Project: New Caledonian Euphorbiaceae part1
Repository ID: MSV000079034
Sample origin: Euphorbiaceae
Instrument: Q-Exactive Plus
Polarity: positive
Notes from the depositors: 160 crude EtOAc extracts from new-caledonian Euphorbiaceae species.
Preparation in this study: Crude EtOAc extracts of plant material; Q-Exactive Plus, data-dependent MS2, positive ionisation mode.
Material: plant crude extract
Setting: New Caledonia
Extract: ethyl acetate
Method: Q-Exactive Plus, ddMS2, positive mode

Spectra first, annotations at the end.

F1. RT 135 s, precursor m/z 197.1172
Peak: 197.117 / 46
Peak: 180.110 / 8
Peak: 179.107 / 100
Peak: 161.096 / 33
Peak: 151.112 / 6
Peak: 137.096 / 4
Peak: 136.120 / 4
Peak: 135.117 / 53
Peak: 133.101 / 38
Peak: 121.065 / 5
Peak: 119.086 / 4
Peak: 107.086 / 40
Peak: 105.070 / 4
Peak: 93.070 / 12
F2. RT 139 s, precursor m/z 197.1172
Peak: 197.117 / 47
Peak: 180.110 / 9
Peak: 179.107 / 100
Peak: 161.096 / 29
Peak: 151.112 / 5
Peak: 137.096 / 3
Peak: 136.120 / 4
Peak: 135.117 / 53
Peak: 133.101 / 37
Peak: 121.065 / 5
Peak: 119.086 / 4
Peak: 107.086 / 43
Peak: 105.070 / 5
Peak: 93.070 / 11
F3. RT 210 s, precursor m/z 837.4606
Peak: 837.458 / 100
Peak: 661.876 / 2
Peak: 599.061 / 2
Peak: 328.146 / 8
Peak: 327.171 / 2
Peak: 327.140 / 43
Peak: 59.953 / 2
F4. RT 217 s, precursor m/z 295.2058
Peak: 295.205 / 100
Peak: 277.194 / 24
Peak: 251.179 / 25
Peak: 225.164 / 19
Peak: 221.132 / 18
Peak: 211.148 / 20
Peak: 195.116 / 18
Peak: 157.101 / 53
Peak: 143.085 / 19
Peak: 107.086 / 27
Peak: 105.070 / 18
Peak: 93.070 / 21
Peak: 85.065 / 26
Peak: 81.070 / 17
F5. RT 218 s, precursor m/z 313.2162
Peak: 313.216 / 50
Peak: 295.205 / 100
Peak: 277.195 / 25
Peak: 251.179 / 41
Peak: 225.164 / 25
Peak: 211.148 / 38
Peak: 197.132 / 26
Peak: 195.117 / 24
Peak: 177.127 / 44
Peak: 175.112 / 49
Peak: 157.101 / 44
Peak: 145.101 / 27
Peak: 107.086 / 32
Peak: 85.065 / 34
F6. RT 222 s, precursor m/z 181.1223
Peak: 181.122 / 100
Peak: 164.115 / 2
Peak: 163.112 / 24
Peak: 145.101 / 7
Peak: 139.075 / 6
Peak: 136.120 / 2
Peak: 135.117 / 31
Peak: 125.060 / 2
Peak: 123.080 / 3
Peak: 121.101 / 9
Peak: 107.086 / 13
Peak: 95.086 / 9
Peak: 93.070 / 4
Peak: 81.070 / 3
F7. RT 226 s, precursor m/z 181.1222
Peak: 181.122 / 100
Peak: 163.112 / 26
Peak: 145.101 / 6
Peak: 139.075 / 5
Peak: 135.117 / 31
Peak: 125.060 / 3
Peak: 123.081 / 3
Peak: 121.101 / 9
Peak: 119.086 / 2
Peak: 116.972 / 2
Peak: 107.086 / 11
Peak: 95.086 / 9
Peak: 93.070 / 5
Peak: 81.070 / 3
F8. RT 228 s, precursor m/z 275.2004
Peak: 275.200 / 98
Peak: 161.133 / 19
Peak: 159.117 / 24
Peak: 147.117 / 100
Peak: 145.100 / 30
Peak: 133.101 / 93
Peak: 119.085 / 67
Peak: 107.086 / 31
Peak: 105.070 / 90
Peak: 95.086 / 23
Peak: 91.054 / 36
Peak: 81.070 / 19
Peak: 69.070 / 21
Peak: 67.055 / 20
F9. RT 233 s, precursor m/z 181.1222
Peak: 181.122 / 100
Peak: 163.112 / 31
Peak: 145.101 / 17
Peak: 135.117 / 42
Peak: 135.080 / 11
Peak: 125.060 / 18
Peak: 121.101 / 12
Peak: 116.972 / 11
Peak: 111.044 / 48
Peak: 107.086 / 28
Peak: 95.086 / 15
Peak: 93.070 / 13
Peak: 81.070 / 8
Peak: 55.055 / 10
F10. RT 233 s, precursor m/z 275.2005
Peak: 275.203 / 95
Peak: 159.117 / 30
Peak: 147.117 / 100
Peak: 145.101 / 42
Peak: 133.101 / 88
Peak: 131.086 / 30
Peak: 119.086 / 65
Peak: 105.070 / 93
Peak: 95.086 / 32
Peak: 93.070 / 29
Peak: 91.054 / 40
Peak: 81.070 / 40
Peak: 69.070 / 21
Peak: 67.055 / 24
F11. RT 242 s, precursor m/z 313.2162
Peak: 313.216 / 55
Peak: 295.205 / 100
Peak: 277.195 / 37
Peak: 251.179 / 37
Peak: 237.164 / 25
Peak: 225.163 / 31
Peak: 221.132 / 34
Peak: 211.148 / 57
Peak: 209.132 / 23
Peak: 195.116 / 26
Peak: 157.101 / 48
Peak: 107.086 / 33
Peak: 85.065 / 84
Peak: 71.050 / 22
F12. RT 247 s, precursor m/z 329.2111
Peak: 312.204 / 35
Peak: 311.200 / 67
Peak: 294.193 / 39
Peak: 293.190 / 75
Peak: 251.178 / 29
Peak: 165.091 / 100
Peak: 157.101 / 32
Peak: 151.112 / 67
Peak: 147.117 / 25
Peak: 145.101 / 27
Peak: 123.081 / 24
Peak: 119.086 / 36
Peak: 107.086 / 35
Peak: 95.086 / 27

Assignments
F1 (197.1172): Putatively Loliolide (C11H16O3, [M+H]+): CC1(C)CC(O)CC2(C)OC(=O)C=C12.
Peak assignments: 93.070 = C7H9+; 105.070 = C8H9+ loss of C3H8O3; 107.086 = C8H11+ loss of C3H6O3; 119.086 = C9H11+ loss of C2H6O3; 121.065 = C8H9O+ loss of C3H8O2; 137.096 = C9H13O+ loss of C2H4O2; 151.112 = C10H15O+ loss of CH2O2; 161.096 = C11H13O+ loss of 2 H2O; 179.107 = C11H15O2+ loss of H2O; 197.117 = C11H17O3+ (precursor)
F2 (197.1172): Loliolide, C11H16O3, [M+H]+, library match (level 2). SMILES OC1CC(C)(C)C2=CC(=O)OC2(C)C1 A positional isomer or stereoisomer could give the same spectrum.
Peak assignments: 93.070 = C7H9+; 105.070 = C8H9+ loss of C3H8O3; 107.086 = C8H11+ loss of C3H6O3; 119.086 = C9H11+ loss of C2H6O3; 121.065 = C8H9O+ loss of C3H8O2; 137.096 = C9H13O+ loss of C2H4O2; 151.112 = C10H15O+ loss of CH2O2; 161.096 = C11H13O+ loss of 2 H2O; 179.107 = C11H15O2+ loss of H2O; 197.117 = C11H17O3+ (precursor)
F3 (837.4606): Unassigned.
F4 (295.2058): Unknown.
F5 (313.2162): Level 3: C21H28O2 | [M+H]+ | dydrogesterone or isomer | CC(=O)C1CCC2C3C=CC4=CC(=O)CCC4(C)C3CCC12C Could also be CC(=O)C1CCC2C3=CC=C4CC(=O)CCC4(C)C3CCC12C.
Peak assignments: 85.065 = C5H9O+; 107.086 = C8H11+; 157.101 = C12H13+; 175.112 = C12H15O+; 195.117 = C15H15+; 197.132 = C15H17+; 211.148 = C16H19+; 277.195 = C21H25+ loss of 2 H2O; 295.205 = C21H27O+ loss of H2O; 313.216 = C21H29O2+ (precursor)
F6 (181.1223): Level 2: Dihydroactinidiolide | C11H16O2 | [M+H]+ | CC1(C)CCCC2(C)OC(=O)C=C12.
Peak assignments: 81.070 = C6H9+; 93.070 = C7H9+ loss of C4H8O2; 95.086 = C7H11+ loss of C4H6O2; 107.086 = C8H11+ loss of C3H6O2; 123.080 = C8H11O+ loss of C3H6O; 125.060 = C7H9O2+ loss of C4H8; 139.075 = C8H11O2+ loss of C3H6; 163.112 = C11H15O+ loss of H2O; 181.122 = C11H17O2+ (precursor)
F7 (181.1222): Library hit: Dihydroactinidiolide; C11H16O2; [M+H]+; CC1(C)CCCC2(C)OC(=O)C=C12. Stereochemistry is not determined.
Peak assignments: 81.070 = C6H9+; 93.070 = C7H9+ loss of C4H8O2; 95.086 = C7H11+ loss of C4H6O2; 107.086 = C8H11+ loss of C3H6O2; 119.086 = C9H11+ loss of C2H6O2; 123.081 = C8H11O+ loss of C3H6O; 125.060 = C7H9O2+ loss of C4H8; 139.075 = C8H11O2+ loss of C3H6; 163.112 = C11H15O+ loss of H2O; 181.122 = C11H17O2+ (precursor)
F8 (275.2004): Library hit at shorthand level: FA 18:4;O | C18H28O3 | [M+H-H2O]+.
Peak assignments: 67.055 = C5H7+; 69.070 = C5H9+; 81.070 = C6H9+; 91.054 = C7H7+; 95.086 = C7H11+; 105.070 = C8H9+; 107.086 = C8H11+; 119.085 = C9H11+; 161.133 = C12H17+; 275.200 = C18H27O2+ (precursor)
F9 (181.1222): C11H17O2+ fits the precursor and fragments; [M+H]+ of C11H16O2. Structure not assigned.
Peak assignments: 55.055 = C4H7+; 81.070 = C6H9+; 93.070 = C7H9+ loss of C4H8O2; 95.086 = C7H11+ loss of C4H6O2; 107.086 = C8H11+ loss of C3H6O2; 111.044 = C6H7O2+ loss of C5H10; 125.060 = C7H9O2+ loss of C4H8; 135.080 = C9H11O+ loss of C2H6O; 163.112 = C11H15O+ loss of H2O; 181.122 = C11H17O2+ (precursor)
F10 (275.2005): FA 18:4;O, C18H28O3, [M+H-H2O]+ (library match). Only the carbons, unsaturation and extra oxygens of the chain are known.
Peak assignments: 67.055 = C5H7+; 69.070 = C5H9+; 81.070 = C6H9+; 91.054 = C7H7+; 93.070 = C7H9+; 95.086 = C7H11+; 105.070 = C8H9+; 119.086 = C9H11+; 131.086 = C10H11+; 275.203 = C18H27O2+ (precursor)
F11 (313.2162): Tentative: Dydrogesterone (C21H28O2, [M+H]+), CC(=O)C1CCC2C3=CC=C4CC(=O)CCC4(C)C3CCC12C, or a close isomer. Alternative with the same formula: CC(=O)C1CCC2C3C=CC4=CC(=O)CCC4(C)C3CCC12C.
Peak assignments: 71.050 = C4H7O+; 85.065 = C5H9O+; 107.086 = C8H11+; 157.101 = C12H13+; 195.116 = C15H15+; 211.148 = C16H19+; 225.163 = C17H21+ loss of C4H8O2; 237.164 = C18H21+ loss of C3H8O2; 251.179 = C19H23+ loss of C2H6O2; 277.195 = C21H25+ loss of 2 H2O; 295.205 = C21H27O+ loss of H2O; 313.216 = C21H29O2+ (precursor)
F12 (329.2111): No annotation.
